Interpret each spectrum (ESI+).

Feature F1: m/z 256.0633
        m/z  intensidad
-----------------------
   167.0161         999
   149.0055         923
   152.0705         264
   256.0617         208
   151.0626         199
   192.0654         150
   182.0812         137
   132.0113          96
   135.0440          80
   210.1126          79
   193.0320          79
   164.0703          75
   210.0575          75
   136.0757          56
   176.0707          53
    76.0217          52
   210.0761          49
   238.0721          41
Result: The ion is C11H14NO4S+. Estimated probability 0.98. Retention time: 133 s.
Assigned peaks: 76.0217 C2H6NS+ | 132.0113 C4H6NO2S+ | 135.0440 C8H7O2+ | 136.0757 C8H10NO+ | 149.0055 C8H5OS+ | 151.0626 C8H9NO2+• | 152.0705 C8H10NO2+ | 164.0703 C9H10NO2+ (loss of C2H4O2S) | 167.0161 C8H7O2S+ (loss of C3H7NO2) | 176.0707 C10H10NO2+ (loss of CH4O2S) | 182.0812 C9H12NO3+ (loss of C2H2OS) | 192.0654 C10H10NO3+ (loss of CH4OS) | 193.0320 C10H9O2S+ (loss of CH5NO2) | 210.0575 C10H12NO2S+ (loss of CH2O2) | 210.0761 C10H12NO4+ (loss of CH2S) | 256.0617 precursor

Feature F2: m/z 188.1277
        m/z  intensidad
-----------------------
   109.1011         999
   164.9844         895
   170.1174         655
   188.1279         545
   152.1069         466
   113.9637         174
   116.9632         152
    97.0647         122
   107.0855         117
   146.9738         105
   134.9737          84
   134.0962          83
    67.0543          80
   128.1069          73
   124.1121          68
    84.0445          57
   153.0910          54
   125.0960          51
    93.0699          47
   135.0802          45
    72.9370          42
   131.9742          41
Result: The ion is C9H18NO3+. Estimated probability 0.90. Retention time: 136 s.
Assigned peaks: 67.0543 C5H7+ | 84.0445 C4H6NO+ | 93.0699 C7H9+ (loss of C2H9NO3) | 97.0647 C6H9O+ (loss of C3H9NO2) | 107.0855 C8H11+ (loss of CH7NO3) | 109.1011 C8H13+ (loss of CH5NO3) | 124.1121 C8H14N+ (loss of CH2O2 + H2O) | 125.0960 C8H13O+ (loss of CH5NO2) | 128.1069 C7H14NO+ (loss of C2H4O2) | 134.0962 C9H12N+ (loss of 3 H2O) | 135.0802 C9H11O+ (loss of 2 H2O + NH3) | 152.1069 C9H14NO+ (loss of 2 H2O) | 153.0910 C9H13O2+ (loss of H2O + NH3) | 170.1174 C9H16NO2+ (loss of H2O) | 188.1279 precursor
Structure candidates for C9H17NO3 [M+H]+, most likely first: 15% 8-amino-7-oxononanoic acid, CC(N)C(=O)CCCCCC(=O)O | 85% none of these

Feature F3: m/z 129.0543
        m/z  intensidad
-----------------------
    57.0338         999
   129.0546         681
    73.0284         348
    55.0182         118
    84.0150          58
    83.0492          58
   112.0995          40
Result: The ion is C6H9O3+. Estimated probability 0.99. Retention time: 137 s.
Assigned peaks: 55.0182 C3H3O+ (loss of C3H6O2) | 57.0338 C3H5O+ (loss of C3H4O2) | 73.0284 C3H5O2+ (loss of C3H4O) | 83.0492 C5H7O+ (loss of CH2O2) | 129.0546 precursor

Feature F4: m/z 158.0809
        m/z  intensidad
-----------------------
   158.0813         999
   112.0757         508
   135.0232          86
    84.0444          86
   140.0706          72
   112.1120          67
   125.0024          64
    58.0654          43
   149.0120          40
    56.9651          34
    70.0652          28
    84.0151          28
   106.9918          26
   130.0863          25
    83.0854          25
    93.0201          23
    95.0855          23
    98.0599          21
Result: The ion is C7H12NO3+. Estimated probability 1.00. Retention time: 138 s.
Assigned peaks: 58.0654 C3H8N+ | 70.0652 C4H8N+ (loss of C3H4O3) | 83.0854 C6H11+ (loss of CHNO3) | 84.0444 C4H6NO+ (loss of C3H6O2) | 98.0599 C5H8NO+ (loss of C2H4O2) | 112.0757 C6H10NO+ (loss of CH2O2) | 130.0863 C6H12NO2+ (loss of CO) | 140.0706 C7H10NO2+ (loss of H2O) | 158.0813 precursor
Structure candidates, most likely first: 10% 2-(ethylamino)pentanedioic acid, CCNC(CCC(=O)O)C(=O)O as [M+H-H2O]+ | 6% 1-ethyl-5-oxopyrrolidine-2-carboxylic acid, CCN1C(=O)CCC1C(=O)O as [M+H]+ | 84% none of these

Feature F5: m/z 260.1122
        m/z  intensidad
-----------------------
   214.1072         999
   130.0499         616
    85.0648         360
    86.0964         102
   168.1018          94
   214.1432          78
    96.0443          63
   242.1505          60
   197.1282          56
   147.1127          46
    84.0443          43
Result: C11H18NO6+; most likely C11H17NO6 as [M+H]+. No structure assigned. Likely class: Carboxylic acids and derivatives. Estimated probability 0.91. Retention time: 138 s.
Assigned peaks: 84.0443 C4H6NO+ | 85.0648 C5H9O+ | 86.0964 C5H12N+ | 96.0443 C5H6NO+ | 130.0499 C5H8NO3+ | 168.1018 C9H14NO2+ (loss of C2H4O4) | 214.1072 C10H16NO4+ (loss of CH2O2)

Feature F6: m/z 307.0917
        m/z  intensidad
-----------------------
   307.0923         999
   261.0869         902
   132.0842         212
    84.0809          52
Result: Best ion formula, uncertain: C14H15N2O6+. Estimated probability 0.65. Retention time: 139 s.
Assigned peaks: 84.0809 C5H10N+ | 261.0869 C13H13N2O4+ (loss of CH2O2) | 307.0923 precursor
Structure candidates for C14H14N2O6 [M+H]+, most likely first: 13% O=C(O)C(Cc1c[nH]c2ccccc12)NC(=O)C(O)C(=O)O (in silico) | 87% none of these

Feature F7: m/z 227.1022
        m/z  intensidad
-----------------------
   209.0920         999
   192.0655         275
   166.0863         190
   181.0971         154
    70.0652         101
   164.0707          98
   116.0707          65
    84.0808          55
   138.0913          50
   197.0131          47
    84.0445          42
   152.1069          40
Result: C10H15N2O4+; most likely C10H14N2O4 as [M+H]+. No structure assigned. Estimated probability 0.86. Retention time: 139 s.
Assigned peaks: 70.0652 C4H8N+ | 84.0445 C4H6NO+ | 84.0808 C5H10N+ | 116.0707 C5H10NO2+ | 138.0913 C8H12NO+ (loss of C2H3NO3) | 152.1069 C9H14NO+ (loss of CHNO3) | 164.0707 C9H10NO2+ (loss of CH5NO2) | 166.0863 C9H12NO2+ (loss of CH3NO2) | 181.0971 C9H13N2O2+ (loss of CH2O2) | 192.0655 C10H10NO3+ (loss of H2O + NH3) | 209.0920 C10H13N2O3+ (loss of H2O)

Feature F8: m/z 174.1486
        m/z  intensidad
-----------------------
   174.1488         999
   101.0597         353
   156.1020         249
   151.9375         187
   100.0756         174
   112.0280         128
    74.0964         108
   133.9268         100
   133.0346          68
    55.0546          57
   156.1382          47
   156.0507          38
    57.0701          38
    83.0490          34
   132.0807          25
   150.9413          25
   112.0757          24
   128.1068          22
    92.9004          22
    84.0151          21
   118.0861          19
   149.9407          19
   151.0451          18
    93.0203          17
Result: C9H20NO2+; most likely C9H19NO2 as [M+H]+. No structure assigned. Estimated probability 0.94. Retention time: 140 s.
Assigned peaks: 55.0546 C4H7+ | 57.0701 C4H9+ | 74.0964 C4H12N+ | 83.0490 C5H7O+ (loss of C4H13NO) | 100.0756 C5H10NO+ (loss of C4H10O) | 101.0597 C5H9O2+ (loss of C4H11N) | 112.0757 C6H10NO+ (loss of C3H10O) | 118.0861 C5H12NO2+ (loss of C4H8) | 128.1068 C7H14NO+ (loss of C2H6O) | 156.1382 C9H18NO+ (loss of H2O) | 174.1488 precursor

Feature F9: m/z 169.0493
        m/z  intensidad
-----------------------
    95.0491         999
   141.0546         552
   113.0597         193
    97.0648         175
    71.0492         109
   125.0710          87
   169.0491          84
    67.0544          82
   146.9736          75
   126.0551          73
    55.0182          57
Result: The ion is C8H9O4+. Estimated probability 1.00. Retention time: 141 s.
Assigned peaks: 55.0182 C3H3O+ | 67.0544 C5H7+ | 71.0492 C4H7O+ (loss of C4H2O3) | 95.0491 C6H7O+ (loss of C2H2O3) | 97.0648 C6H9O+ (loss of C2O3) | 113.0597 C6H9O2+ (loss of C2O2) | 141.0546 C7H9O3+ (loss of CO) | 169.0491 precursor
Structure candidates for C8H8O4 [M+H]+, most likely first: 35% Norcantharidin, O=C1OC(=O)C2C3CCC(O3)C12 | 4% 8,10-dioxatricyclo[4.3.1.01,6]decane-7,9-dione, O=C1OC(=O)C23CCCCC12O3 | 61% none of these

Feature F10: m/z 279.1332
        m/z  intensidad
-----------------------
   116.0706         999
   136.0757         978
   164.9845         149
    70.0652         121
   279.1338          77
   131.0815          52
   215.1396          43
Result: [M+H]+ of tyrosyl-proline (C14H18N2O4); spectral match. NC(Cc1ccc(O)cc1)C(=O)N1CCCC1C(=O)O. Retention time: 143 s.
Assigned peaks: 70.0652 C4H8N+ pyrrolinium (proline/pyrrolidine immonium) | 116.0706 C5H10NO2+ (*N1CCCC1C(=O)O) | 136.0757 C8H10NO+ tyrosine immonium | 279.1338 precursor

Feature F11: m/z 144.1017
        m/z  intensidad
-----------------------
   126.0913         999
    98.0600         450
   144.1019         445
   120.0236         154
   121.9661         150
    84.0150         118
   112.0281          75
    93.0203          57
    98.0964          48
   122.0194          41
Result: The ion is C7H14NO2+. Estimated probability 0.94. Retention time: 143 s.
Assigned peaks: 98.0600 C5H8NO+ (loss of C2H6O) | 98.0964 C6H12N+ (loss of CH2O2) | 126.0913 C7H12NO+ (loss of H2O) | 144.1019 precursor

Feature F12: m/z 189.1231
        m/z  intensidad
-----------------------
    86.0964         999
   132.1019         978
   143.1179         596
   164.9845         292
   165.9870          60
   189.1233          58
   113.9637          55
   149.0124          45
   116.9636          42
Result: C8H17N2O3+; most likely C8H16N2O3 as [M+H]+. No structure assigned. Estimated probability 0.94. Retention time: 146 s.
Assigned peaks: 86.0964 C5H12N+ | 132.1019 C6H14NO2+ (loss of C2H3NO) | 143.1179 C7H15N2O+ (loss of CH2O2) | 189.1233 precursor
Structure candidates for C8H16N2O3 [M+H]+, most likely first: 15% Gly-Ile, CCC(C)C(NC(=O)CN)C(=O)O | 12% Gly-Leu, CC(C)CC(NC(=O)CN)C(=O)O | 73% none of these

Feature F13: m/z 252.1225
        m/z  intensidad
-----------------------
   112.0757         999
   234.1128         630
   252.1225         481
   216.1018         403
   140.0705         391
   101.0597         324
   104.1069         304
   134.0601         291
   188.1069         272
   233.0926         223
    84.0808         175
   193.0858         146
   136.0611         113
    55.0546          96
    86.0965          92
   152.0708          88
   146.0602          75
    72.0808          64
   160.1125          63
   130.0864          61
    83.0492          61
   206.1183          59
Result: C13H18NO4+; most likely C13H17NO4 as [M+H]+. No structure assigned. Estimated probability 0.99. Retention time: 146 s.
Assigned peaks: 55.0546 C4H7+ | 72.0808 C4H10N+ | 83.0492 C5H7O+ | 84.0808 C5H10N+ | 86.0965 C5H12N+ | 101.0597 C5H9O2+ | 104.1069 C5H14NO+ | 112.0757 C6H10NO+ | 130.0864 C6H12NO2+ | 134.0601 C8H8NO+ | 136.0611 C4H10NO4+ | 140.0705 C7H10NO2+ | 146.0602 C9H8NO+ | 152.0708 C8H10NO2+ | 160.1125 C11H14N+ (loss of C2H4O4) | 188.1069 C12H14NO+ (loss of CH2O2 + H2O) | 193.0858 C11H13O3+ (loss of C2H5NO) | 206.1183 C12H16NO2+ (loss of CH2O2) | 216.1018 C13H14NO2+ (loss of 2 H2O) | 234.1128 C13H16NO3+ (loss of H2O) | 252.1225 precursor
Structure candidates for C13H17NO4 [M+H]+, most likely first: 20% O=C(O)CCCCNCC(=O)c1ccc(O)cc1 (in silico) | 80% none of these

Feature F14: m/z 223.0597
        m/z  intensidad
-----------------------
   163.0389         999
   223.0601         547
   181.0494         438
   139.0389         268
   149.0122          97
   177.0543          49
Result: The ion is C11H11O5+. Estimated probability 0.98. Retention time: 149 s.
Assigned peaks: 139.0389 C7H7O3+ (loss of C4H4O2) | 163.0389 C9H7O3+ (loss of C2H4O2) | 177.0543 C10H9O3+ (loss of CH2O2) | 181.0494 C9H9O4+ (loss of C2H2O) | 223.0601 precursor

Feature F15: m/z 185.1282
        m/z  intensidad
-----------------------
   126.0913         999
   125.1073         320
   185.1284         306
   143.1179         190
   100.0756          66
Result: The ion is C9H17N2O2+. Likely class: Pyrrolidines. Estimated probability 1.00. Retention time: 150 s.
Assigned peaks: 100.0756 C5H10NO+ (loss of C4H7NO) | 125.1073 C7H13N2+ (loss of C2H4O2) | 126.0913 C7H12NO+ (loss of C2H5NO) | 143.1179 C7H15N2O+ (loss of C2H2O) | 185.1284 precursor

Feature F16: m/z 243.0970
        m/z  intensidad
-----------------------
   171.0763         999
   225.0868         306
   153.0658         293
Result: The ion is C10H15N2O5+. Estimated probability 0.94. Retention time: 150 s.
Assigned peaks: 153.0658 C7H9N2O2+ (loss of C3H6O3) | 171.0763 C7H11N2O3+ (loss of C3H4O2) | 225.0868 C10H13N2O4+ (loss of H2O)

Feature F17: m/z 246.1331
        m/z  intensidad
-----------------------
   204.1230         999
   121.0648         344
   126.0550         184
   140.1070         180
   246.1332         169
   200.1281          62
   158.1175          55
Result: C11H20NO5+; most likely C11H19NO5 as [M+H]+. No structure assigned. Estimated probability 0.87. Retention time: 150 s.
Assigned peaks: 121.0648 C8H9O+ | 126.0550 C6H8NO2+ | 140.1070 C8H14NO+ | 158.1175 C8H16NO2+ (loss of C3H4O3) | 200.1281 C10H18NO3+ (loss of CH2O2) | 204.1230 C9H18NO4+ (loss of C2H2O) | 246.1332 precursor

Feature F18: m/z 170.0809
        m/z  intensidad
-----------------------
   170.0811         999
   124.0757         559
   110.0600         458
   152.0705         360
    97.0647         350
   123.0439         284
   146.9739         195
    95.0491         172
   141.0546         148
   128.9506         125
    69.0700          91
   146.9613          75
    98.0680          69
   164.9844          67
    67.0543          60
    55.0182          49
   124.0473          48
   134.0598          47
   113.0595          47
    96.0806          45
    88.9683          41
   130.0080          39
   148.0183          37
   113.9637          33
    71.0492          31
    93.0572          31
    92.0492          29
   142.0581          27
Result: The ion is C8H12NO3+. Estimated probability 0.98. Retention time: 152 s.
Assigned peaks: 55.0182 C3H3O+ | 67.0543 C5H7+ | 69.0700 C5H9+ | 71.0492 C4H7O+ (loss of C4H5NO2) | 92.0492 C6H6N+ (loss of C2H6O3) | 95.0491 C6H7O+ (loss of C2H5NO2) | 96.0806 C6H10N+ (loss of C2H2O3) | 97.0647 C6H9O+ (loss of C2H3NO2) | 110.0600 C6H8NO+ (loss of C2H4O2) | 113.0595 C6H9O2+ (loss of C2H3NO) | 123.0439 C7H7O2+ (loss of CH5NO) | 124.0757 C7H10NO+ (loss of CH2O2) | 134.0598 C8H8NO+ (loss of 2 H2O) | 141.0546 C7H9O3+ (loss of CH3N) | 152.0705 C8H10NO2+ (loss of H2O) | 170.0811 precursor

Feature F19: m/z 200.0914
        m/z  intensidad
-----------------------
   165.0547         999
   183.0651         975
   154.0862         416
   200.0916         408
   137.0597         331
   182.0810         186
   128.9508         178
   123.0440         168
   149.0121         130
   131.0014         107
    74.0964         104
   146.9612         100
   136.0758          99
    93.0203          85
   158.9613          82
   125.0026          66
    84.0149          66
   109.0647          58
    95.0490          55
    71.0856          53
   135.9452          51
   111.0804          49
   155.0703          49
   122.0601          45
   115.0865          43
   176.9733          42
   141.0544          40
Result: Best ion formula, uncertain: C9H14NO4+. Estimated probability 0.78. Retention time: 152 s.
Assigned peaks: 71.0856 C5H11+ | 95.0490 C6H7O+ | 109.0647 C7H9O+ (loss of C2H5NO3) | 111.0804 C7H11O+ (loss of C2H3NO3) | 122.0601 C7H8NO+ (loss of C2H6O3) | 123.0440 C7H7O2+ (loss of C2H7NO2) | 136.0758 C8H10NO+ (loss of CH2O2 + H2O) | 137.0597 C8H9O2+ (loss of CH5NO2) | 141.0544 C7H9O3+ (loss of C2H5NO) | 154.0862 C8H12NO2+ (loss of CH2O2) | 155.0703 C8H11O3+ (loss of CH3NO) | 165.0547 C9H9O3+ (loss of H2O + NH3) | 182.0810 C9H12NO3+ (loss of H2O) | 183.0651 C9H11O4+ (loss of NH3) | 200.0916 precursor

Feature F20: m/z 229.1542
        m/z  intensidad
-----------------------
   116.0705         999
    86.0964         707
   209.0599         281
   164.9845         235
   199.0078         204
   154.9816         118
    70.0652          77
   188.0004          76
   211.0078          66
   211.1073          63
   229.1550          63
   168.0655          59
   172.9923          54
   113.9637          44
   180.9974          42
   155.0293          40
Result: C11H21N2O3+; most likely C11H20N2O3 as [M+H]+. No structure assigned. Estimated probability 0.99. Retention time: 152 s.
Assigned peaks: 70.0652 C4H8N+ | 86.0964 C5H12N+ | 116.0705 C5H10NO2+ | 229.1550 precursor
Structure candidates for C11H20N2O3 [M+H]+, most likely first: 18% Leucylproline, CC(C)CC(N)C(=O)N1CCCC1C(=O)O | 12% H-Ile-Pro-OH, CCC(C)C(N)C(=O)N1CCCC1C(=O)O | 70% none of these

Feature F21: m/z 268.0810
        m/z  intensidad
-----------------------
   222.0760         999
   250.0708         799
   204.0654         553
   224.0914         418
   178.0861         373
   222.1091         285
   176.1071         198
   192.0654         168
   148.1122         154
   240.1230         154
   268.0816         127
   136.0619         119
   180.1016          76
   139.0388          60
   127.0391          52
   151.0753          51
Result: C12H14NO6+; most likely C12H13NO6 as [M+H]+. No structure assigned. Estimated probability 0.93. Retention time: 152 s.
Assigned peaks: 127.0391 C6H7O3+ | 139.0388 C7H7O3+ | 151.0753 C9H11O2+ | 178.0861 C10H12NO2+ (loss of C2H2O4) | 180.1016 C10H14NO2+ (loss of C2O4) | 192.0654 C10H10NO3+ (loss of C2H4O3) | 204.0654 C11H10NO3+ (loss of CH2O2 + H2O) | 222.0760 C11H12NO4+ (loss of CH2O2) | 224.0914 C11H14NO4+ (loss of CO2) | 250.0708 C12H12NO5+ (loss of H2O) | 268.0816 precursor

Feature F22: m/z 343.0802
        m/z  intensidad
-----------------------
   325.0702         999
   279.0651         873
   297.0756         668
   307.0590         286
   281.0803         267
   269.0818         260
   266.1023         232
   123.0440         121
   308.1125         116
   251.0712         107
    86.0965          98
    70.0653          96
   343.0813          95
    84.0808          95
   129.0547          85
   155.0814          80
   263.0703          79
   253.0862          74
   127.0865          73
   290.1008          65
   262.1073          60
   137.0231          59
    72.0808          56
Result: The ion is C18H15O7+. Estimated probability 1.00. Retention time: 152 s.
Assigned peaks: 123.0440 C7H7O2+ | 129.0547 C6H9O3+ | 137.0231 C7H5O3+ | 251.0712 C16H11O3+ (loss of C2H4O4) | 253.0862 C16H13O3+ (loss of C2H2O4) | 263.0703 C17H11O3+ (loss of CH4O4) | 269.0818 C16H13O4+ (loss of C2H2O3) | 279.0651 C17H11O4+ (loss of CH2O2 + H2O) | 281.0803 C17H13O4+ (loss of CH2O3) | 297.0756 C17H13O5+ (loss of CH2O2) | 307.0590 C18H11O5+ (loss of 2 H2O) | 325.0702 C18H13O6+ (loss of H2O) | 343.0813 precursor

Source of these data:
Organism or sample type: Gorilla gorilla
Instrument: Q Exactive
Sample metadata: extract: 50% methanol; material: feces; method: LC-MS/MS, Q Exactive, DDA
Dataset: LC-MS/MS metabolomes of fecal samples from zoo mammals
Keywords: Feces
